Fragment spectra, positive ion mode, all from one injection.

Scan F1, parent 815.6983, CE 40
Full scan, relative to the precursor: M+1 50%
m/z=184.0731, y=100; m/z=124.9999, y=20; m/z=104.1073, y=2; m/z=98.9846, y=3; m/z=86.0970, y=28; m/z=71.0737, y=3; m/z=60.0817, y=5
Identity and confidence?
Lipid: SM 42:1;O2 (C47H95N2O6P, [M+H]+). Observed at 849 s.
Peak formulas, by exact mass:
- 184.0731 C5H15NO4P+
- 124.9999 C2H6O4P+
- 86.0970 C5H12N+
- 60.0817 C3H10N+

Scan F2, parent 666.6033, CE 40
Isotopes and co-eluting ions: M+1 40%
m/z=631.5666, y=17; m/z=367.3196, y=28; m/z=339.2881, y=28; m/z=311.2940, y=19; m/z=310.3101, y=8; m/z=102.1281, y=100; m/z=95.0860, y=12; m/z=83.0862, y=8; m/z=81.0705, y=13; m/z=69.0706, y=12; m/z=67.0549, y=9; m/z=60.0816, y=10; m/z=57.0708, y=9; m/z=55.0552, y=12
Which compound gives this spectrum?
Composition C41H80NO5+; not identified further. Confidence 0.97. Observed at 844 s.
Peak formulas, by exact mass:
- 631.5666 C41H75O4+ loss of H2O + NH3
- 367.3196 C23H43O3+
- 311.2940 C20H39O2+
- 310.3101 C20H40NO+
- 95.0860 C7H11+
- 83.0862 C6H11+
- 81.0705 C6H9+
- 69.0706 C5H9+
- 67.0549 C5H7+
- 57.0708 C4H9+
- 55.0552 C4H7+

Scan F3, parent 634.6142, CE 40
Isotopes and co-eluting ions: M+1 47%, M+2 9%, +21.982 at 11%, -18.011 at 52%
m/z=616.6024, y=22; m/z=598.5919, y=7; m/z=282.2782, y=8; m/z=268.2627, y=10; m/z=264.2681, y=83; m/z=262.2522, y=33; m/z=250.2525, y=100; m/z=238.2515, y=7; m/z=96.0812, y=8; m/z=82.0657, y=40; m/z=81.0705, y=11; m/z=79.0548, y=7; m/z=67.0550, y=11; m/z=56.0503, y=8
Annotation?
Level 3: Cer 41:2;O2 | C41H79NO3 | [M+H]+. Sum composition; the individual chains are not resolved. Observed at 832 s.
Peak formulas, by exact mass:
- 616.6024 C41H78NO2+ loss of H2O
- 598.5919 C41H76NO+ loss of 2 H2O
- 264.2681 C18H34N+
- 262.2522 C18H32N+
- 250.2525 C17H32N+
- 96.0812 C6H10N+
- 82.0657 C5H8N+
- 81.0705 C6H9+
- 79.0548 C6H7+
- 67.0550 C5H7+
- 56.0503 C3H6N+

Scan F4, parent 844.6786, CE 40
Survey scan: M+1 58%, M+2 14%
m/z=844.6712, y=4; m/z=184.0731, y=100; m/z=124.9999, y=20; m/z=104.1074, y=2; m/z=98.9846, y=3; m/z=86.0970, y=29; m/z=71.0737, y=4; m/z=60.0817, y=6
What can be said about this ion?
phosphatidylcholine; PC 40:1; C48H94NO8P; [M+H]+. Sum composition; the individual chains are not resolved. Observed at 842 s.
Peak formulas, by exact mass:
- 184.0731 C5H15NO4P+
- 124.9999 C2H6O4P+
- 86.0970 C5H12N+
- 60.0817 C3H10N+

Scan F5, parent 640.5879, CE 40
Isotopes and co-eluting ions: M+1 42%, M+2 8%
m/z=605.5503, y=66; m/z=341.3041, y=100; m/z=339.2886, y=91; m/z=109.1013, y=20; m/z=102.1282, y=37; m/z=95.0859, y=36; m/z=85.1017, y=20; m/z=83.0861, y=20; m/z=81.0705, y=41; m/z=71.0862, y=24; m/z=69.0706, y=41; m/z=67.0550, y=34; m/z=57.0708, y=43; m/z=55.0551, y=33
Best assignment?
Composition C39H78NO5+; not identified further. Likely class: Glycerolipids. Confidence 1.00. Observed at 842 s.
Peak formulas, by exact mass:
- 605.5503 C39H73O4+ loss of H2O + NH3
- 341.3041 C21H41O3+
- 339.2886 C21H39O3+
- 109.1013 C8H13+
- 95.0859 C7H11+
- 85.1017 C6H13+
- 83.0861 C6H11+
- 81.0705 C6H9+
- 71.0862 C5H11+
- 69.0706 C5H9+
- 67.0550 C5H7+
- 57.0708 C4H9+
- 55.0551 C4H7+

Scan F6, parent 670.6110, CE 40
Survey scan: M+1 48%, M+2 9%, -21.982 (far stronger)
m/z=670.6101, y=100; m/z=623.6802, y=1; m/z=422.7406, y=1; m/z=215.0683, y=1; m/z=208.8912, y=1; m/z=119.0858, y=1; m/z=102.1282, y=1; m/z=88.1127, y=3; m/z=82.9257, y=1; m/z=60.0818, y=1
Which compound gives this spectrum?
Lipid Cer 42:2;O2 (C42H81NO3, [M+Na]+); chains and positions are not fixed. This ion alone may not settle the call. Confidence 0.92. Observed at 848 s.
Peak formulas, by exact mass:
- 670.6101 C42H81NNaO3+ precursor
- 119.0858 C9H11+
- 102.1282 C6H16N+
- 88.1127 C5H14N+
- 60.0818 C3H10N+

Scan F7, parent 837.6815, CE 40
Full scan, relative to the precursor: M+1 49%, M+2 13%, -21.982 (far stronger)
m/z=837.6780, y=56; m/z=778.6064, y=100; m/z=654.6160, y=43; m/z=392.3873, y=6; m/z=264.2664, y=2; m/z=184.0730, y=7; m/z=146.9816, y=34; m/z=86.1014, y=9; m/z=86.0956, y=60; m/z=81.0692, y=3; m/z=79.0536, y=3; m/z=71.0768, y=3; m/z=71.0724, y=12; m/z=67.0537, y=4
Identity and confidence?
No annotation. Observed at 842 s.

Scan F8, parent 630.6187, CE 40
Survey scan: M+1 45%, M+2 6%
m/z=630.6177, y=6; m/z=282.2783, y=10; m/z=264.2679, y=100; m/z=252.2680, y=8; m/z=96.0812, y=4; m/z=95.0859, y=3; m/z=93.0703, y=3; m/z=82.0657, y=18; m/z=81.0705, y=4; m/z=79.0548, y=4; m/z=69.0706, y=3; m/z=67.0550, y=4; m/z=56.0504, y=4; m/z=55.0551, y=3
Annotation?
Composition C42H80NO2+; not identified further. Likely class: Sphingolipids. Confidence 1.00. Observed at 846 s.
Peak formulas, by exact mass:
- 630.6177 C42H80NO2+ precursor
- 282.2783 C18H36NO+
- 264.2679 C18H34N+
- 252.2680 C17H34N+
- 82.0657 C5H8N+
- 79.0548 C6H7+
- 67.0550 C5H7+

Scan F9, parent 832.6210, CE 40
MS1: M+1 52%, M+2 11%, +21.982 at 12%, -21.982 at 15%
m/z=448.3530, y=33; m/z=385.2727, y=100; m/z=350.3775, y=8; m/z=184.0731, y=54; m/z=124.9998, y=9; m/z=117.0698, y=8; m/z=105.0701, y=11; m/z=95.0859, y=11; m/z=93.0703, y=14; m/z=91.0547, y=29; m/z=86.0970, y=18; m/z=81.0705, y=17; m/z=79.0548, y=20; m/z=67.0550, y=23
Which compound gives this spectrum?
Composition C49H87NO7P+; not identified further. Confidence 0.97. Observed at 829 s.
Peak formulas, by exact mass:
- 350.3775 C24H48N+
- 184.0731 C5H15NO4P+
- 124.9998 C2H6O4P+
- 117.0698 C9H9+
- 105.0701 C8H9+
- 95.0859 C7H11+
- 93.0703 C7H9+
- 91.0547 C7H7+
- 86.0970 C5H12N+
- 81.0705 C6H9+
- 79.0548 C6H7+
- 67.0550 C5H7+

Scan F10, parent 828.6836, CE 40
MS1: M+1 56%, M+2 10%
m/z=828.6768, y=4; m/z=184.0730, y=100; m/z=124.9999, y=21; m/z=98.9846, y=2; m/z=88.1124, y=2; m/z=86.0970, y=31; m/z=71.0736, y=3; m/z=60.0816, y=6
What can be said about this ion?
[M+H]+ of PC O-40:2, C48H94NO7P (rule-based lipid annotation). Observed at 840 s.
Peak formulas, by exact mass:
- 828.6768 C48H95NO7P+ precursor
- 184.0730 C5H15NO4P+
- 124.9999 C2H6O4P+
- 86.0970 C5H12N+
- 60.0816 C3H10N+

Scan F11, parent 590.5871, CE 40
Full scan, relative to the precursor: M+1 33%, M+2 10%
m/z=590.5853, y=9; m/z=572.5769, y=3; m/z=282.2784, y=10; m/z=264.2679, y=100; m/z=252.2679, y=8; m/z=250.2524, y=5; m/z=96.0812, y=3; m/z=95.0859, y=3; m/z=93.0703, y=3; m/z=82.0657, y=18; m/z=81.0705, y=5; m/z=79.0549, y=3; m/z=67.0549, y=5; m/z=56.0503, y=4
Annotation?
Fragments are those of a ceramide. Mass fits Cer 18:1;O2/21:0, C39H77NO3, as [M+H-H2O]+. Observed at 828 s.
Peak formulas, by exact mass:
- 590.5853 C39H76NO2+ precursor
- 282.2784 C18H36NO+
- 264.2679 C18H34N+
- 252.2679 C17H34N+
- 250.2524 C17H32N+
- 82.0657 C5H8N+
- 81.0705 C6H9+
- 67.0549 C5H7+

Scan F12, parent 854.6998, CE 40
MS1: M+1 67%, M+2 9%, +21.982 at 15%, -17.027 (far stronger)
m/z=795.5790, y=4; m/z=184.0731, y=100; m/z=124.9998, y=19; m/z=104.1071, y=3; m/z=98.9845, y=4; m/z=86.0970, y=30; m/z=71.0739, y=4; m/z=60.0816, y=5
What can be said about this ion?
[M+H]+ of PC O-42:3, C50H96NO7P (rule-based lipid annotation). Observed at 843 s.
Peak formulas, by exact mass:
- 184.0731 C5H15NO4P+
- 124.9998 C2H6O4P+
- 86.0970 C5H12N+
- 60.0816 C3H10N+

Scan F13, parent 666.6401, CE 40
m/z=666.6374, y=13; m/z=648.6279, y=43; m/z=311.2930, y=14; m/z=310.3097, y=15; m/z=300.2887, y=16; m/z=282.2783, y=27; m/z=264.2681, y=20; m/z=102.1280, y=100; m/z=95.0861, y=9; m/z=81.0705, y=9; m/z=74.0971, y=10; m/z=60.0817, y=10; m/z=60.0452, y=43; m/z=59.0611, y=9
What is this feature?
C42H84NO4+; most likely C42H83NO4 as [M+H]+. No structure assigned. Likely class: Sphingolipids. Confidence 0.99. Observed at 830 s.
Peak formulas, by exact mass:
- 666.6374 C42H84NO4+ precursor
- 648.6279 C42H82NO3+ loss of H2O
- 310.3097 C20H40NO+
- 264.2681 C18H34N+
- 102.1280 C6H16N+
- 95.0861 C7H11+
- 81.0705 C6H9+
- 74.0971 C4H12N+
- 60.0817 C3H10N+
- 60.0452 C2H6NO+

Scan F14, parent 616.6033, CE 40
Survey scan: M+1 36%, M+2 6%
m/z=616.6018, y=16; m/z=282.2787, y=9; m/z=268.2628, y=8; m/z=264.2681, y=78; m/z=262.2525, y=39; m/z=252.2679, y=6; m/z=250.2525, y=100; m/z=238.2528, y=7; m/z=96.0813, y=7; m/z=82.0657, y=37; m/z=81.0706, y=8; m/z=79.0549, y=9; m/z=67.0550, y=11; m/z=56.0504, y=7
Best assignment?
Composition C41H78NO2+; not identified further. Confidence 0.99. Observed at 832 s.
Peak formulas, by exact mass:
- 616.6018 C41H78NO2+ precursor
- 282.2787 C18H36NO+
- 268.2628 C17H34NO+
- 264.2681 C18H34N+
- 262.2525 C18H32N+
- 252.2679 C17H34N+
- 250.2525 C17H32N+
- 238.2528 C16H32N+
- 96.0813 C6H10N+
- 82.0657 C5H8N+
- 81.0706 C6H9+
- 79.0549 C6H7+
- 67.0550 C5H7+
- 56.0504 C3H6N+

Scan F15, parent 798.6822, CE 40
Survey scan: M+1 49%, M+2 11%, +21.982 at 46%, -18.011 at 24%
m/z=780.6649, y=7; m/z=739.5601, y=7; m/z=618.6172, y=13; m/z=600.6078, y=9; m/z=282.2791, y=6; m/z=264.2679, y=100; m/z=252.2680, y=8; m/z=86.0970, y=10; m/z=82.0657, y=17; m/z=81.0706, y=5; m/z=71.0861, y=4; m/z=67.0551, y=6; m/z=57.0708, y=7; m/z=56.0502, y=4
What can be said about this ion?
[M+H]+ of HexCer 18:1;O2/23:0, C47H91NO8 (rule-based lipid annotation). Observed at 836 s.
Peak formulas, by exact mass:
- 618.6172 C41H80NO2+ loss of C6H12O6
- 600.6078 C41H78NO+ loss of C6H14O7
- 282.2791 C18H36NO+
- 264.2679 C18H34N+
- 252.2680 C17H34N+
- 82.0657 C5H8N+
- 81.0706 C6H9+
- 71.0861 C5H11+
- 67.0551 C5H7+
- 57.0708 C4H9+
- 56.0502 C3H6N+

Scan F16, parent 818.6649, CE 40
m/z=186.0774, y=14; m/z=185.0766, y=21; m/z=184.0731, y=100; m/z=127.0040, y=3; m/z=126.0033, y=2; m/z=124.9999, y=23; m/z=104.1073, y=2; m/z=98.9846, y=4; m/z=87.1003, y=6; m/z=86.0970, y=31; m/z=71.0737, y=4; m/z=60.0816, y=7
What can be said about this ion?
C46H93NO8P+; most likely C46H92NO8P as [M+H]+. No structure assigned. Likely class: Glycerophospholipids. Confidence 0.97. Observed at 842 s.
Peak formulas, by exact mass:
- 184.0731 C5H15NO4P+
- 124.9999 C2H6O4P+
- 98.9846 H4O4P+
- 86.0970 C5H12N+
- 60.0816 C3H10N+

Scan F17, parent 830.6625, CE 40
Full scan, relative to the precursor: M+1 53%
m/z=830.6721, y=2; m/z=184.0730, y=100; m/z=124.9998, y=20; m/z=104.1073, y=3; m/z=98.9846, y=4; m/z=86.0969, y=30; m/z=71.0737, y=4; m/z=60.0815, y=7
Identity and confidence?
PC 39:1, C47H92NO8P, [M+H]+; phosphatidylcholine by its class-specific fragments. Observed at 828 s.
Peak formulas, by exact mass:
- 830.6721 C47H93NO8P+ precursor
- 184.0730 C5H15NO4P+
- 124.9998 C2H6O4P+
- 98.9846 H4O4P+
- 86.0969 C5H12N+
- 60.0815 C3H10N+

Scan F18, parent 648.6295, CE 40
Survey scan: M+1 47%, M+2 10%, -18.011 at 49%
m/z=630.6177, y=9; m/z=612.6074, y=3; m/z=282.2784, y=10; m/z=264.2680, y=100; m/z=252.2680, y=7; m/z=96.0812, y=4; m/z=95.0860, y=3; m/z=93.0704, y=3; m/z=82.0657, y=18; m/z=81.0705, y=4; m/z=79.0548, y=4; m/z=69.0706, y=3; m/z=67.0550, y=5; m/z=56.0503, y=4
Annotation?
Head-group and chain ions give ceramide: Cer 18:1;O2/24:1, C42H81NO3, [M+H]+. Observed at 846 s.
Peak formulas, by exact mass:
- 630.6177 C42H80NO2+ loss of H2O
- 282.2784 C18H36NO+
- 264.2680 C18H34N+
- 252.2680 C17H34N+
- 96.0812 C6H10N+
- 82.0657 C5H8N+
- 79.0548 C6H7+
- 67.0550 C5H7+
- 56.0503 C3H6N+

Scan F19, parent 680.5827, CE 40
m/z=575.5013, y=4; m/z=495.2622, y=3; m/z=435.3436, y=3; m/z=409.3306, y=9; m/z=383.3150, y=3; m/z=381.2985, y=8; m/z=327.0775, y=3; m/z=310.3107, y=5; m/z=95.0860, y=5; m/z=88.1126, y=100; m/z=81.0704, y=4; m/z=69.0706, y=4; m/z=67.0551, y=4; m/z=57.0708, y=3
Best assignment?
Composition C41H78NO6+; not identified further. Confidence 0.95. Observed at 829 s.
Peak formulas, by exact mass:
- 409.3306 C25H45O4+
- 310.3107 C20H40NO+
- 95.0860 C7H11+
- 81.0704 C6H9+

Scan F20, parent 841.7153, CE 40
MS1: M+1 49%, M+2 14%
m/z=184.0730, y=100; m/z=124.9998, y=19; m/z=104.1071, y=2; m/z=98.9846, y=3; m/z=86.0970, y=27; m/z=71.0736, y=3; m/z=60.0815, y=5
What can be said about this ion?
[M+H]+ of SM 44:2;O2, C49H97N2O6P (rule-based lipid annotation). Observed at 840 s.
Peak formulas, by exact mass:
- 184.0730 C5H15NO4P+
- 124.9998 C2H6O4P+
- 86.0970 C5H12N+
- 60.0815 C3H10N+

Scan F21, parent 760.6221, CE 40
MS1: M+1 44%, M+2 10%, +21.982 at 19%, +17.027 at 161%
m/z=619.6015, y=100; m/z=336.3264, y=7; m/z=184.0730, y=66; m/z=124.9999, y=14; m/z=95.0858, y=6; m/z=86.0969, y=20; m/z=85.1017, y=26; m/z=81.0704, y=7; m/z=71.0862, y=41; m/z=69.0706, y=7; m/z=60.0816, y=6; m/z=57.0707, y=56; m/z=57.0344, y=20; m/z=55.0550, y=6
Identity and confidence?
Composition C43H87NO7P+; not identified further. Likely class: Glycerophospholipids. Confidence 0.98. Observed at 840 s.
Peak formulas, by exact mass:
- 619.6015 C41H79O3+ loss of C2H8NO4P
- 336.3264 C22H42NO+
- 184.0730 C5H15NO4P+
- 124.9999 C2H6O4P+
- 95.0858 C7H11+
- 86.0969 C5H12N+
- 85.1017 C6H13+
- 81.0704 C6H9+
- 71.0862 C5H11+
- 69.0706 C5H9+
- 60.0816 C3H10N+
- 57.0707 C4H9+
- 57.0344 C3H5O+
- 55.0550 C4H7+

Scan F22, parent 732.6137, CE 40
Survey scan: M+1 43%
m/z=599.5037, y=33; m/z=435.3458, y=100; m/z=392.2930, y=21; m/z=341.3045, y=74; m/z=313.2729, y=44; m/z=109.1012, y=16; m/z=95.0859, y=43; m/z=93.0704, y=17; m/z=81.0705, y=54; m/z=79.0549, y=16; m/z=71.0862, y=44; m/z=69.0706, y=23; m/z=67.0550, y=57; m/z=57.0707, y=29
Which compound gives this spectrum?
[M+NH4]+ of TG 42:4, C45H78O6 (rule-based lipid annotation). Observed at 838 s.
Peak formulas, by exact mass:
- 599.5037 C39H67O4+ loss of C6H15NO2
- 435.3458 C27H47O4+
- 392.2930 C24H40O4+•
- 341.3045 C21H41O3+
- 313.2729 C19H37O3+
- 109.1012 C8H13+
- 95.0859 C7H11+
- 93.0704 C7H9+
- 81.0705 C6H9+
- 79.0549 C6H7+
- 71.0862 C5H11+
- 69.0706 C5H9+
- 67.0550 C5H7+
- 57.0707 C4H9+

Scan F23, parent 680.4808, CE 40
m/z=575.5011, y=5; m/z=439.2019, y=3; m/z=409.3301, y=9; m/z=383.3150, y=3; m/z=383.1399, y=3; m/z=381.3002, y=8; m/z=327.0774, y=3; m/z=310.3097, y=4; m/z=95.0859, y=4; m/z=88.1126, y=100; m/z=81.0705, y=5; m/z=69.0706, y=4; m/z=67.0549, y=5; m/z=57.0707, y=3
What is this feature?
Composition C42H67NO4P+; not identified further. This ion alone may not settle the call. Confidence 0.93. Observed at 829 s.
Peak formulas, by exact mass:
- 310.3097 C20H40NO+
- 81.0705 C6H9+
- 67.0549 C5H7+

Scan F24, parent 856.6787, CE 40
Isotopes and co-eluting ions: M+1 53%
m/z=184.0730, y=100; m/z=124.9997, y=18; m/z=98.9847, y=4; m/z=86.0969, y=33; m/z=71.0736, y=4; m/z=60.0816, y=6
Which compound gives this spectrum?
Composition C49H95NO8P+; not identified further. Likely class: Glycerophospholipids. Confidence 0.99. Observed at 839 s.
Peak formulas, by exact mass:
- 184.0730 C5H15NO4P+
- 124.9997 C2H6O4P+
- 86.0969 C5H12N+
- 60.0816 C3H10N+

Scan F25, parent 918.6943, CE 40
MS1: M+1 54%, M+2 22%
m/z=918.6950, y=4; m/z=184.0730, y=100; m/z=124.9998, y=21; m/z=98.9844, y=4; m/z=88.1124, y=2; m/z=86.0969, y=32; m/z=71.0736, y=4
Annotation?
PC 46:6, C54H96NO8P, [M+H]+; phosphatidylcholine by its class-specific fragments. Observed at 840 s.
Peak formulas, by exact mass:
- 918.6950 C54H97NO8P+ precursor
- 184.0730 C5H15NO4P+
- 124.9998 C2H6O4P+
- 86.0969 C5H12N+

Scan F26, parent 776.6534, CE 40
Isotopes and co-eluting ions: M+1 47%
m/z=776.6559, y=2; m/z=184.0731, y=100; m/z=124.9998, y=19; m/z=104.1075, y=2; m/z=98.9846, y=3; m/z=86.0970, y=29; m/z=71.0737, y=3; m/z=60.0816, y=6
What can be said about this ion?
Lipid: PC O-36:0 (C44H90NO7P, [M+H]+). Observed at 844 s.
Peak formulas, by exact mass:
- 776.6559 C44H91NO7P+ precursor
- 184.0731 C5H15NO4P+
- 124.9998 C2H6O4P+
- 86.0970 C5H12N+
- 60.0816 C3H10N+

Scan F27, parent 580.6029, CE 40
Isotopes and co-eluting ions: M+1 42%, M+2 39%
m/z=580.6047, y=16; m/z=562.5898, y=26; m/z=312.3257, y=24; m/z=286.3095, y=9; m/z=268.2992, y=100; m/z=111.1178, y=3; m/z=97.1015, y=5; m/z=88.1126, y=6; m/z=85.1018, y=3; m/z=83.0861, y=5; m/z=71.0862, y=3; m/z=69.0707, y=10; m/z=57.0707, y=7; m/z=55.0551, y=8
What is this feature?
C38H78NO2+; most likely C38H77NO2 as [M+H]+. No structure assigned. Confidence 0.90. Observed at 847 s.
Peak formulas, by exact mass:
- 580.6047 C38H78NO2+ precursor
- 312.3257 C20H42NO+
- 268.2992 C18H38N+
- 97.1015 C7H13+
- 88.1126 C5H14N+
- 83.0861 C6H11+
- 69.0707 C5H9+
- 57.0707 C4H9+
- 55.0551 C4H7+
Candidates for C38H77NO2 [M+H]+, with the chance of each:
- N-[(2S,3R)-3-hydroxyoctadecan-2-yl]icosanamide, CCCCCCCCCCCCCCCCCCCC(=O)NC(C)C(O)CCCCCCCCCCCCCCC, p=0.28
- N-(1-hydroxyoctadecan-2-yl)icosanamide, CCCCCCCCCCCCCCCCCCCC(=O)NC(CO)CCCCCCCCCCCCCCCC, p=0.07
- not listed, p=0.65

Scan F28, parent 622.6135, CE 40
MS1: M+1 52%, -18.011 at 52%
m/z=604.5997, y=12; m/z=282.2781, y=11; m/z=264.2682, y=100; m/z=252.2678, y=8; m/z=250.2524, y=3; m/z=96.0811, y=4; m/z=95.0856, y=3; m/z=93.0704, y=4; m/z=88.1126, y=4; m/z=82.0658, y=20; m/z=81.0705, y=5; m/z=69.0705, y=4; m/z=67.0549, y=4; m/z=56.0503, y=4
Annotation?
Fragments are those of a ceramide. Mass fits Cer 18:1;O2/22:0, C40H79NO3, as [M+H]+. Observed at 845 s.
Peak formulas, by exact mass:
- 264.2682 C18H34N+
- 82.0658 C5H8N+
- 81.0705 C6H9+
- 67.0549 C5H7+

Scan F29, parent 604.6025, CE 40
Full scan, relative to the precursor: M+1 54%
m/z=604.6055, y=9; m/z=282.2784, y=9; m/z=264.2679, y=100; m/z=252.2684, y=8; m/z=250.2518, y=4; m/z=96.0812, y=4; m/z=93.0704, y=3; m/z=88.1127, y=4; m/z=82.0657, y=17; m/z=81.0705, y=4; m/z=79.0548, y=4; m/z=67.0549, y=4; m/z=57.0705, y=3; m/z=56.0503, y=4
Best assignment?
Composition C40H78NO2+; not identified further. Likely class: Sphingolipids. Confidence 1.00. Observed at 845 s.
Peak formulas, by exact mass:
- 604.6055 C40H78NO2+ precursor
- 282.2784 C18H36NO+
- 264.2679 C18H34N+
- 252.2684 C17H34N+
- 88.1127 C5H14N+
- 82.0657 C5H8N+
- 81.0705 C6H9+
- 67.0549 C5H7+

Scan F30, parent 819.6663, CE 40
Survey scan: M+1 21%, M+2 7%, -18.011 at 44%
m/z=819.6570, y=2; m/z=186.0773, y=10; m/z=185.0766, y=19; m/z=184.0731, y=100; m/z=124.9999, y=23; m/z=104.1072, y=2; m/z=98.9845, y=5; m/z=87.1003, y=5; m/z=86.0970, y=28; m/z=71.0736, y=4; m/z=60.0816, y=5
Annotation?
Not annotated. Observed at 845 s.

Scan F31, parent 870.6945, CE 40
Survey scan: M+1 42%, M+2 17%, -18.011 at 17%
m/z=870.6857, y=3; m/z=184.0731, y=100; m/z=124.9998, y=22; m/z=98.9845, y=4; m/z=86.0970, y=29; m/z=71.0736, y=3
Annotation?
[M+H]+ of PC 42:2, C50H96NO8P (rule-based lipid annotation). Observed at 845 s.
Peak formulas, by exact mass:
- 184.0731 C5H15NO4P+
- 124.9998 C2H6O4P+
- 98.9845 H4O4P+
- 86.0970 C5H12N+

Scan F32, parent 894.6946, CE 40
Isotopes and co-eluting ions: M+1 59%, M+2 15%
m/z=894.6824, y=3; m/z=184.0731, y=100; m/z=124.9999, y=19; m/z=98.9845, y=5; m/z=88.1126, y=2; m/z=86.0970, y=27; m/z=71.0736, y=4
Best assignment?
Fragments are those of a phosphatidylcholine. Mass fits PC 44:4, C52H96NO8P, as [M+H]+. Observed at 849 s.
Peak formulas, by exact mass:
- 184.0731 C5H15NO4P+
- 124.9999 C2H6O4P+
- 98.9845 H4O4P+
- 86.0970 C5H12N+

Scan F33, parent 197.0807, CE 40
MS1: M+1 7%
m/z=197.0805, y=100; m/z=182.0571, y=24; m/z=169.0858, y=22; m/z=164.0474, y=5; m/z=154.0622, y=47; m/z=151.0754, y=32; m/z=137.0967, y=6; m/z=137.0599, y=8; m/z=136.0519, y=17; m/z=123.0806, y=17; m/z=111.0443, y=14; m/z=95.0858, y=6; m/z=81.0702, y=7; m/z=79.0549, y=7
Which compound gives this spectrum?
Composition C10H13O4+; not identified further. Confidence 1.00. Observed at 845 s.
Peak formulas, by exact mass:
- 197.0805 C10H13O4+ precursor
- 182.0571 C9H10O4+•
- 169.0858 C9H13O3+ loss of CO
- 164.0474 C9H8O3+•
- 154.0622 C8H10O3+•
- 151.0754 C9H11O2+ loss of CH2O2
- 137.0599 C8H9O2+ loss of C2H4O2
- 136.0519 C8H8O2+•
- 123.0806 C8H11O+ loss of C2H2O3
- 111.0443 C6H7O2+ loss of C4H6O2
- 95.0858 C7H11+ loss of C3H2O4
- 81.0702 C6H9+ loss of C4H4O4
- 79.0549 C6H7+ loss of C4H6O4

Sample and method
Sample origin: Mus musculus
Acquired on: Thermo Q Exactive Plus Orbitrap
This injection: genotype: Fgf21 floxed control (wild type); time: 2 weeks post-surgery; method: positive ion mode, reversed phase C18; material: heart; treatment: sham surgery (control); surgery: Sham
Data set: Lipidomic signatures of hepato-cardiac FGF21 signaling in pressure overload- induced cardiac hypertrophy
